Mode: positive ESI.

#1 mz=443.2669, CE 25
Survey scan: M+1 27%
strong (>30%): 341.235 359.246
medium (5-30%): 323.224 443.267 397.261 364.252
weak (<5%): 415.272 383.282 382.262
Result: No confident match or formula. Elutes at 4.4 min.

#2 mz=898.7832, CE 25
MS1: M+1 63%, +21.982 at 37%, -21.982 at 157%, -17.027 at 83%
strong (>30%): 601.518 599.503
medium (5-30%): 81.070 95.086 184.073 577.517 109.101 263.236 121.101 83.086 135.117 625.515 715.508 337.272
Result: Lipid: TG 54:5 (C57H100O6, [M+NH4]+). Elutes at 4.3 min.
Fragment ions: 601.518 = C39H69O4+; 599.503 = C39H67O4+; 263.236 = C18H31O+; 135.117 = C10H15+; 121.101 = C9H13+; 109.101 = C8H13+; 95.086 = C7H11+; 83.086 = C6H11+; 81.070 = C6H9+

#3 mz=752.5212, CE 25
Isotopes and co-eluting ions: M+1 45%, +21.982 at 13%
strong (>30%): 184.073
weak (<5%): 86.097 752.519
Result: [M+H]+ of PC 34:5, C42H74NO8P. Confidence 0.99. Elutes at 6.2 min.
Fragment ions: 752.519 = precursor; 184.073 = C5H15NO4P+; 86.097 = C5H12N+

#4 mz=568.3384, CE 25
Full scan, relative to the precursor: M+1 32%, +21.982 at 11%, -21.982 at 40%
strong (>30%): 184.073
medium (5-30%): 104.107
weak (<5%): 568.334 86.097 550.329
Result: Lipid: LPC 22:6 (C30H50NO7P, [M+H]+). Elutes at 4.4 min.
Fragment ions: 568.334 = precursor; 184.073 = C5H15NO4P+; 104.107 = C5H14NO+; 86.097 = C5H12N+

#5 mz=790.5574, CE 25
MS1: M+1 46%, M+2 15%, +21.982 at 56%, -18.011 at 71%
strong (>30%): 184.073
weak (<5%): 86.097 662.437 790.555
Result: Ion C42H81NO10P+, likely [M+H]+ of C42H80NO10P; structure open. Confidence 0.93. Elutes at 5.9 min.
Fragment ions: 790.555 = precursor; 184.073 = C5H15NO4P+; 86.097 = C5H12N+

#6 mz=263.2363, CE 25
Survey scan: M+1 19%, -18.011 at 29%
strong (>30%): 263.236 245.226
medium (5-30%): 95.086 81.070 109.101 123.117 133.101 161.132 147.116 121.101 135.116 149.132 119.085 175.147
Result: Composition C18H31O+; not identified further. May be an in-source fragment. Confidence 1.00. Elutes at 4.8 min.
Fragment ions: 263.236 = precursor; 245.226 = C18H29+ (loss of H2O); 175.147 = C13H19+ (loss of C5H12O); 161.132 = C12H17+ (loss of C6H14O); 149.132 = C11H17+ (loss of C7H14O); 147.116 = C11H15+ (loss of C7H16O); 135.116 = C10H15+ (loss of C8H16O); 133.101 = C10H13+ (loss of C8H18O); 123.117 = C9H15+ (loss of C9H16O); 121.101 = C9H13+ (loss of C9H18O); 119.085 = C9H11+ (loss of C9H20O); 109.101 = C8H13+ (loss of C10H18O); 95.086 = C7H11+ (loss of C11H20O); 81.070 = C6H9+ (loss of C12H22O)

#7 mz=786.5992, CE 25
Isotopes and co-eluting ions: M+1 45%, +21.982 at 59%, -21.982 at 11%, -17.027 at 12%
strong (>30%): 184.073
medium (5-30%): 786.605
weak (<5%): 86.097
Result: Composition C44H85NO8P+; not identified further. Confidence 1.00. Elutes at 3.3 min.
Fragment ions: 786.605 = precursor; 184.073 = C5H15NO4P+

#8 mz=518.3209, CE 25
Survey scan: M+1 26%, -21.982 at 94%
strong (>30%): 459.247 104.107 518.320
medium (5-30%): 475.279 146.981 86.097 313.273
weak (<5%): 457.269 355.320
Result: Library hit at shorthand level: LPC 16:0 | C24H50NO7P | [M+Na]+. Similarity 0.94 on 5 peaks. Elutes at 3.4 min.
Fragment ions: 518.320 = precursor; 459.247 = C21H41NaO7P+ (loss of C3H9N); 146.981 = C2H5NaO4P+; 104.107 = C5H14NO+; 86.097 = C5H12N+

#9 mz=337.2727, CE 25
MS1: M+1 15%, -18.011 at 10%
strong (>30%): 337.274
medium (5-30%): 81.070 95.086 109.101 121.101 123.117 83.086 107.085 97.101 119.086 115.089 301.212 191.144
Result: Composition C21H37O3+; not identified further. Confidence 1.00. Elutes at 4.7 min.
Fragment ions: 337.274 = precursor; 123.117 = C9H15+; 121.101 = C9H13+; 119.086 = C9H11+; 109.101 = C8H13+; 107.085 = C8H11+; 97.101 = C7H13+; 95.086 = C7H11+; 83.086 = C6H11+; 81.070 = C6H9+

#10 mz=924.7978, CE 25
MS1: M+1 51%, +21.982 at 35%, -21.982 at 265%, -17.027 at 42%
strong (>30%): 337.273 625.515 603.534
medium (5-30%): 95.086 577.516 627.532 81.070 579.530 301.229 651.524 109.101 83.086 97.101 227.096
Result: Level 3: TG 56:6 | C59H102O6 | [M+NH4]+. Elutes at 4.6 min.
Fragment ions: 651.524 = C42H69NO4+•; 603.534 = C39H71O4+; 337.273 = C21H37O3+; 109.101 = C8H13+; 97.101 = C7H13+; 95.086 = C7H11+; 83.086 = C6H11+; 81.070 = C6H9+

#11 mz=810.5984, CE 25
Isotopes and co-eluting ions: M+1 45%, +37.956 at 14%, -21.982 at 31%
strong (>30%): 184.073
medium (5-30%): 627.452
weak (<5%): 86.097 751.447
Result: PC 38:4, C46H84NO8P, [M+H]+; phosphatidylcholine by its class-specific fragments. Elutes at 4.4 min.
Fragment ions: 184.073 = C5H15NO4P+; 86.097 = C5H12N+

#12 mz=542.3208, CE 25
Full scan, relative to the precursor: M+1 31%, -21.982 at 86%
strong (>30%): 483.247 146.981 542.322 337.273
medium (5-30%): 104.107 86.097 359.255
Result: Ion C26H50NNaO7P+, likely [M+Na]+ of C26H50NO7P; structure open. Confidence 0.97. Elutes at 3.4 min.
Fragment ions: 542.322 = precursor; 483.247 = C23H41NaO7P+ (loss of C3H9N); 359.255 = C21H36NaO3+ (loss of C5H14NO4P); 146.981 = C2H5NaO4P+; 104.107 = C5H14NO+; 86.097 = C5H12N+

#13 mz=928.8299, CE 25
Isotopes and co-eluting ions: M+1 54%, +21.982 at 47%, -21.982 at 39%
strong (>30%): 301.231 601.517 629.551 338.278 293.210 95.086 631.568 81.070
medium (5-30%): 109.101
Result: [M+NH4]+ of TG 56:4, C59H106O6 (rule-based lipid annotation). Elutes at 5.1 min.
Fragment ions: 631.568 = C41H75O4+; 629.551 = C41H73O4+; 601.517 = C39H69O4+; 293.210 = C18H29O3+; 109.101 = C8H13+; 95.086 = C7H11+; 81.070 = C6H9+

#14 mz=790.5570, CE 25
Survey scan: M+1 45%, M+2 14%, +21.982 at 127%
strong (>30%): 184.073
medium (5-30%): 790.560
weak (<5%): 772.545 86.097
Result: Ion C42H81NO10P+, likely [M+H]+ of C42H80NO10P; structure open. Confidence 0.94. Elutes at 4.2 min.
Fragment ions: 790.560 = precursor; 184.073 = C5H15NO4P+

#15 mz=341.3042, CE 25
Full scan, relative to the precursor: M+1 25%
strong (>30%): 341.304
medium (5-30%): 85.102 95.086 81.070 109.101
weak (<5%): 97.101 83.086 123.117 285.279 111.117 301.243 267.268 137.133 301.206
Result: Composition C21H41O3+; not identified further. May be an in-source fragment. Confidence 1.00. Elutes at 4.4 min.
Fragment ions: 341.304 = precursor; 285.279 = C18H37O2+ (loss of C3H4O); 267.268 = C18H35O+ (loss of C3H6O2); 137.133 = C10H17+; 123.117 = C9H15+; 111.117 = C8H15+; 109.101 = C8H13+; 97.101 = C7H13+; 95.086 = C7H11+; 85.102 = C6H13+; 83.086 = C6H11+; 81.070 = C6H9+

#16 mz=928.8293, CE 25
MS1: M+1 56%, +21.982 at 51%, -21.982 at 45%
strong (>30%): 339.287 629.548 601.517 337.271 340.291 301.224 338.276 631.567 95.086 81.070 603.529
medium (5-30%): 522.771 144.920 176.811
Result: Level 3: TG 56:4 | C59H106O6 | [M+NH4]+. Elutes at 5.8 min.
Fragment ions: 631.567 = C41H75O4+; 629.548 = C41H73O4+; 95.086 = C7H11+; 81.070 = C6H9+

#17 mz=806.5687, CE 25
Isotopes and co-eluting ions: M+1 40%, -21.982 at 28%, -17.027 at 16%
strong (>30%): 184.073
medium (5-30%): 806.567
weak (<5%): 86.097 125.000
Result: [M+H]+ of PC 38:6, C46H80NO8P. Confidence 0.96. Elutes at 3.3 min.
Fragment ions: 806.567 = precursor; 184.073 = C5H15NO4P+; 86.097 = C5H12N+

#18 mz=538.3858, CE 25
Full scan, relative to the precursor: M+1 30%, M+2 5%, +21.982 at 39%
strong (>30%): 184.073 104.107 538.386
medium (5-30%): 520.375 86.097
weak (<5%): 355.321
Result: lysophosphatidylcholine; LPC 19:0; C27H56NO7P; [M+H]+. Elutes at 3.3 min.
Fragment ions: 538.386 = precursor; 520.375 = C27H55NO6P+ (loss of H2O); 184.073 = C5H15NO4P+; 104.107 = C5H14NO+; 86.097 = C5H12N+

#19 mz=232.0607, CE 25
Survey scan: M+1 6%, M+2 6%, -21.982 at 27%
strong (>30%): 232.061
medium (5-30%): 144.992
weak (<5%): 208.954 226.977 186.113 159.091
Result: Best structure, with high confidence: 3[N-Morpholino]propane sulfonic acid, O=S(=O)(O)CCCN1CCOCC1 (C7H15NO4S, [M+Na]+). Confidence 0.91. Elutes at 4.1 min.
Candidates for C7H15NO4S [M+Na]+, with the chance of each: 3[N-Morpholino]propane sulfonic acid, O=S(=O)(O)CCCN1CCOCC1 (91%); not listed (9%)
Fragment ions: 232.061 = precursor; 144.992 = C3H6NaO3S+ (loss of C4H9NO)

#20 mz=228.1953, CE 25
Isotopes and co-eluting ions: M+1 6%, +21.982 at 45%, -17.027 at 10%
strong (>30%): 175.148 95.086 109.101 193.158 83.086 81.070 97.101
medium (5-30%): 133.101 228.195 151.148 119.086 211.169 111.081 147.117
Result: Composition C13H26NO2+; not identified further. Confidence 1.00. Elutes at 3.3 min.
Fragment ions: 228.195 = precursor; 193.158 = C13H21O+ (loss of H2O + NH3); 175.148 = C13H19+ (loss of 2 H2O + NH3); 151.148 = C11H19+ (loss of C2H7NO2); 147.117 = C11H15+ (loss of C2H11NO2); 133.101 = C10H13+ (loss of C3H13NO2); 119.086 = C9H11+ (loss of C4H15NO2); 111.081 = C7H11O+ (loss of C6H15NO); 109.101 = C8H13+ (loss of C5H13NO2); 97.101 = C7H13+ (loss of C6H13NO2); 95.086 = C7H11+ (loss of C6H15NO2); 83.086 = C6H11+ (loss of C7H15NO2); 81.070 = C6H9+ (loss of C7H17NO2)

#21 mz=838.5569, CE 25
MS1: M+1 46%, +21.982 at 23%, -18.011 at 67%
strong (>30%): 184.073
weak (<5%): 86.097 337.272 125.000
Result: Composition C46H81NO10P+; not identified further. Class: Glycerophospholipids. Confidence 0.97. Elutes at 5.5 min.
Fragment ions: 184.073 = C5H15NO4P+; 86.097 = C5H12N+

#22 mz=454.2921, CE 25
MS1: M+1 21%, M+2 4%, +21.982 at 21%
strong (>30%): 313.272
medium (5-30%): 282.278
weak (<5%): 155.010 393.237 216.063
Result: Lipid: LPE 16:0 (C21H44NO7P, [M+H]+). Elutes at 3.3 min.
Fragment ions: 155.010 = C3H8O5P+

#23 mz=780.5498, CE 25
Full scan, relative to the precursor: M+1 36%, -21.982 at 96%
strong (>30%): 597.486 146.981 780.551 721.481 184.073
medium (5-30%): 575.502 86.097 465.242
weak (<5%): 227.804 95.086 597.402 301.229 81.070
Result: Ion C42H80NNaO8P+, likely [M+Na]+ of C42H80NO8P; structure open. Confidence 0.99. Elutes at 3.4 min.
Fragment ions: 780.551 = precursor; 721.481 = C39H71NaO8P+ (loss of C3H9N); 146.981 = C2H5NaO4P+; 86.097 = C5H12N+

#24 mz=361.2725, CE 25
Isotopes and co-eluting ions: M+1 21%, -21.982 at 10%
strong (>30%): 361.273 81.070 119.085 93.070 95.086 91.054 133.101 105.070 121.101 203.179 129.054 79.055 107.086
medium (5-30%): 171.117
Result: Composition C23H37O3+; not identified further. Confidence 1.00. Elutes at 6.3 min.
Fragment ions: 361.273 = precursor; 203.179 = C15H23+ (loss of C8H14O3); 171.117 = C13H15+ (loss of C10H22O3); 133.101 = C10H13+; 129.054 = C6H9O3+; 121.101 = C9H13+; 119.085 = C9H11+; 107.086 = C8H11+; 105.070 = C8H9+; 95.086 = C7H11+; 93.070 = C7H9+; 91.054 = C7H7+; 81.070 = C6H9+; 79.055 = C6H7+

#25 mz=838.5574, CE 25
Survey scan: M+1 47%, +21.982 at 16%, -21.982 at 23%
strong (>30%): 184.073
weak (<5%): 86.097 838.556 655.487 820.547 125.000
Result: Composition C46H81NO10P+; not identified further. Class: Glycerophospholipids. Confidence 0.97. Elutes at 4.4 min.
Fragment ions: 838.556 = precursor; 184.073 = C5H15NO4P+; 86.097 = C5H12N+

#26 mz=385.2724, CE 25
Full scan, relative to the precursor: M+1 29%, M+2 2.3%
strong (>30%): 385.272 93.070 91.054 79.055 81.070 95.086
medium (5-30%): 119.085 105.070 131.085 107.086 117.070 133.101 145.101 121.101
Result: Composition C25H37O3+; not identified further. Confidence 1.00. Elutes at 6.0 min.
Fragment ions: 385.272 = precursor; 145.101 = C11H13+; 133.101 = C10H13+; 131.085 = C10H11+; 121.101 = C9H13+; 119.085 = C9H11+; 117.070 = C9H9+; 107.086 = C8H11+; 105.070 = C8H9+; 95.086 = C7H11+; 93.070 = C7H9+; 91.054 = C7H7+; 81.070 = C6H9+; 79.055 = C6H7+

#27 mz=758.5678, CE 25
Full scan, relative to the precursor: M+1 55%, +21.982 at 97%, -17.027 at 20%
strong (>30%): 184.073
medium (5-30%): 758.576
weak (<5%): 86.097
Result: [M+H]+ of PC 34:2, C42H80NO8P. Confidence 0.99. Elutes at 3.4 min.
Fragment ions: 758.576 = precursor; 184.073 = C5H15NO4P+

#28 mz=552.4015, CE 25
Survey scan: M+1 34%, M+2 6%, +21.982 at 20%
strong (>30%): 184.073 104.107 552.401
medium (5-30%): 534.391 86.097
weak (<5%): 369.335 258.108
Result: lysophosphatidylcholine; LPC 20:0; C28H58NO7P; [M+H]+. Elutes at 4.0 min.
Fragment ions: 552.401 = precursor; 534.391 = C28H57NO6P+ (loss of H2O); 184.073 = C5H15NO4P+; 104.107 = C5H14NO+; 86.097 = C5H12N+

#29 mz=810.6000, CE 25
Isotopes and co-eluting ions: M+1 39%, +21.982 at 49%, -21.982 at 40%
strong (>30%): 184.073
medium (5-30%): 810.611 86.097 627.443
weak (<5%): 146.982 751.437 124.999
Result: Ion C46H85NO8P+, likely [M+H]+ of C46H84NO8P; structure open. Confidence 0.91. Elutes at 3.3 min.
Fragment ions: 810.611 = precursor; 184.073 = C5H15NO4P+; 86.097 = C5H12N+

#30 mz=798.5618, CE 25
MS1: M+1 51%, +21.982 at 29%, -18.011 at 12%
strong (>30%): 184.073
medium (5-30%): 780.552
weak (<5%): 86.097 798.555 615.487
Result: [M+H]+ of PC 36:4;O, C44H80NO9P. Confidence 0.98. Elutes at 5.8 min.
Fragment ions: 780.552 = C44H79NO8P+ (loss of H2O); 184.073 = C5H15NO4P+; 86.097 = C5H12N+

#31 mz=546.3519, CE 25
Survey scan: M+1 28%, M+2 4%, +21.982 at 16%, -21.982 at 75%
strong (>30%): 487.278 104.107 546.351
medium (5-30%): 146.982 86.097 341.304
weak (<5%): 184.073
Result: LPC 18:0, C26H54NO7P, [M+Na]+ (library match). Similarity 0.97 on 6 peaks. Elutes at 3.4 min.
Fragment ions: 546.351 = precursor; 487.278 = C23H45NaO7P+ (loss of C3H9N); 146.982 = C2H5NaO4P+; 104.107 = C5H14NO+; 86.097 = C5H12N+

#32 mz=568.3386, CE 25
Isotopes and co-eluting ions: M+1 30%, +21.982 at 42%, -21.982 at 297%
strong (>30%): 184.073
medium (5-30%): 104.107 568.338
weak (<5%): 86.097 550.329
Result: Lipid: LPC 22:6 (C30H50NO7P, [M+H]+). Elutes at 3.3 min.
Fragment ions: 568.338 = precursor; 184.073 = C5H15NO4P+; 104.107 = C5H14NO+; 86.097 = C5H12N+

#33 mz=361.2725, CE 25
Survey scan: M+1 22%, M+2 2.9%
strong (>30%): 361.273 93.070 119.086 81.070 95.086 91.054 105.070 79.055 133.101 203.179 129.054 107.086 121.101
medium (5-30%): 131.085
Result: Composition C23H37O3+; not identified further. Confidence 1.00. Elutes at 5.8 min.
Fragment ions: 361.273 = precursor; 203.179 = C15H23+ (loss of C8H14O3); 133.101 = C10H13+; 131.085 = C10H11+; 129.054 = C6H9O3+; 121.101 = C9H13+; 119.086 = C9H11+; 107.086 = C8H11+; 105.070 = C8H9+; 95.086 = C7H11+; 93.070 = C7H9+; 91.054 = C7H7+; 81.070 = C6H9+; 79.055 = C6H7+

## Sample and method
Source: Mus musculus
Mass spectrometer: Thermo Q Exactive Plus Orbitrap
Method: positive mode, reversed phase C18
Material: liver
Genotype: wild type
Treatment: 24 h fasting, no NAC
Project: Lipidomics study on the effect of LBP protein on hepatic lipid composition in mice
